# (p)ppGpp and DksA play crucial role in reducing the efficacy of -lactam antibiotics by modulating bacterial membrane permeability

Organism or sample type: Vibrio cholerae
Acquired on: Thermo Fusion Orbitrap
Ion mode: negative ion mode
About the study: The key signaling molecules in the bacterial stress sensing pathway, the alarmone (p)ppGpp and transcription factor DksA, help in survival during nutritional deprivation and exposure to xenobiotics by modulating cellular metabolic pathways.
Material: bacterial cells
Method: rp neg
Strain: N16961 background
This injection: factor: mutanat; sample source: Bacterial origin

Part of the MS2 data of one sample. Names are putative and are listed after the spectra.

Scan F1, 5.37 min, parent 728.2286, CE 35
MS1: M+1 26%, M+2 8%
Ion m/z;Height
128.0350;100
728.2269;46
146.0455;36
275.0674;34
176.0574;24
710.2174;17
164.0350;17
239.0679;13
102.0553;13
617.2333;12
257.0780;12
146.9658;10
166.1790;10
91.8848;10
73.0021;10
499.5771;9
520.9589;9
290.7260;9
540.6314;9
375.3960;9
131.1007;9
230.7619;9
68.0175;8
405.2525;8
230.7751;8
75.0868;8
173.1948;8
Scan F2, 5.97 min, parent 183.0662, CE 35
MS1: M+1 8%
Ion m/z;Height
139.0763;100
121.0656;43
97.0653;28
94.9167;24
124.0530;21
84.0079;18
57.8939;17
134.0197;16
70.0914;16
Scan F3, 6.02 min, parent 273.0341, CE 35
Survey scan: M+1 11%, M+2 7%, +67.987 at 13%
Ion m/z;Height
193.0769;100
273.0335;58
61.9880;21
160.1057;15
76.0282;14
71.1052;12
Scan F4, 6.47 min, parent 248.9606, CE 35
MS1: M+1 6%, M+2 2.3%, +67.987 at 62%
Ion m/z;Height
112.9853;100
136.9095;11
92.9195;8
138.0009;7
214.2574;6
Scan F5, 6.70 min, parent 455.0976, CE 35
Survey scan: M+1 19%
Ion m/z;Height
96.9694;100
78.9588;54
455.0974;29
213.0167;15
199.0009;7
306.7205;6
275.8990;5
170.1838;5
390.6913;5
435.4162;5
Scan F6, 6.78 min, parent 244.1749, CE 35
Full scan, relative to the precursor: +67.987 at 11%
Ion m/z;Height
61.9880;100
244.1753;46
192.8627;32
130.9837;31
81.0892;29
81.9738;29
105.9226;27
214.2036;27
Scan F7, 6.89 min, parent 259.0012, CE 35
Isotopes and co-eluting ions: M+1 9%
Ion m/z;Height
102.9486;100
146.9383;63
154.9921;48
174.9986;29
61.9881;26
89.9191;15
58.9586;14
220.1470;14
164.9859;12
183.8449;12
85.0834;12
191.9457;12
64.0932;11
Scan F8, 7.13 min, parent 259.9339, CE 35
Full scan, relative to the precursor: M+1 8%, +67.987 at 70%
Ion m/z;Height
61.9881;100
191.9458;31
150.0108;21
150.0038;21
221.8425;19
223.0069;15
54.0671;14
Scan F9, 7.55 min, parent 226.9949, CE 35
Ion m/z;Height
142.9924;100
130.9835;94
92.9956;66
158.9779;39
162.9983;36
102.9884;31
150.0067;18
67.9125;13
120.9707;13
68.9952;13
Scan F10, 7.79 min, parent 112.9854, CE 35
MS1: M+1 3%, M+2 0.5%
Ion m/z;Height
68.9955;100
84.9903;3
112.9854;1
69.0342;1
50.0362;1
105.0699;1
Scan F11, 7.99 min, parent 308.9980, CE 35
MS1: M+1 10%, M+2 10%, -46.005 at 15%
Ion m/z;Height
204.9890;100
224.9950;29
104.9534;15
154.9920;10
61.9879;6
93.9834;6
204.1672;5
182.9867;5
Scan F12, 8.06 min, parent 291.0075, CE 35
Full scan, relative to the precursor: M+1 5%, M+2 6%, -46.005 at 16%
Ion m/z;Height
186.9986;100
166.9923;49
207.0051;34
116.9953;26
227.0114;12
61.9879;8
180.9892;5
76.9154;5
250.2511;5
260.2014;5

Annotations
F1 (728.2286): Likely formula C30H35N9O13 ([M-H]-, ion C30H34N9O13-). Likely class: Carboxylic acids and derivatives.
Peak formulas, by exact mass: 728.2269 = C30H34N9O13- precursor; 710.2174 = C30H32N9O12- (loss of H2O); 405.2525 = C22H29N8-; 275.0674 = C13H11N2O5-; 257.0780 = C10H13N2O6-; 176.0574 = C7H6N5O-; 164.0350 = C8H6NO3-; 146.0455 = C5H8NO4-; 128.0350 = C5H6NO3-; 102.0553 = C4H8NO2-
F2 (183.0662): Likely formula C9H12O4 ([M-H]-, ion C9H11O4-).
Peak formulas, by exact mass: 139.0763 = C8H11O2- (loss of CO2); 124.0530 = C7H8O2-•; 121.0656 = C8H9O- (loss of CH2O3); 97.0653 = C6H9O- (loss of C3H2O3)
F3 (273.0341): The ion is C13H9N2O3S-. Likely class: Benzimidazoles.
Peak formulas, by exact mass: 273.0335 = C13H9N2O3S- precursor; 193.0769 = C13H9N2- (loss of SO3)
F4 (248.9606): Not annotated.
F5 (455.0976): Best structure, with high confidence: flavin mononucleotide, Cc1cc2nc3c(O)nc(=O)nc-3n(CC(O)C(O)C(O)COP(=O)(O)O)c2cc1C (C17H21N4O9P, [M-H]-). Likely class: Pteridines and derivatives.
Peak formulas, by exact mass: 455.0974 = C17H20N4O9P- precursor; 213.0167 = C5H10O7P- (piece *CC(O)C(O)C(O)COP(=O)(O)O); 199.0009 = C4H8O7P- (piece *C(O)C(O)C(O)COP(=O)(O)O); 96.9694 = H2O4P- dihydrogen phosphate; 78.9588 = O3P- metaphosphate
Ranked candidates for C17H21N4O9P [M-H]-: flavin mononucleotide, Cc1cc2nc3c(O)nc(=O)nc-3n(CC(O)C(O)C(O)COP(=O)(O)O)c2cc1C, p=0.91; none of these, p=0.09
F6 (244.1749): No annotation.
F7 (259.0012): Unassigned.
F8 (259.9339): No confident match or formula.
F9 (226.9949): The ion is C5H2F7O2-.
Peak formulas, by exact mass: 162.9983 = C4HF6- (loss of CHFO2); 142.9924 = C4F5- (loss of CH2F2O2); 92.9956 = C3F3-; 68.9952 = CF3-
F10 (112.9854): The ion is C2F3O2-. Likely class: Carboxylic acids and derivatives. May be an in-source fragment.
Peak formulas, by exact mass: 112.9854 = C2F3O2- precursor; 68.9955 = CF3- (loss of CO2)
F11 (308.9980): The ion is C7H5F7NaO4-. Another ion of the same compound would help confirm this.
Peak formulas, by exact mass: 224.9950 = C6H3F5NaO2- (loss of CH2F2O2); 182.9867 = C6F5O-
F12 (291.0075): Unknown.
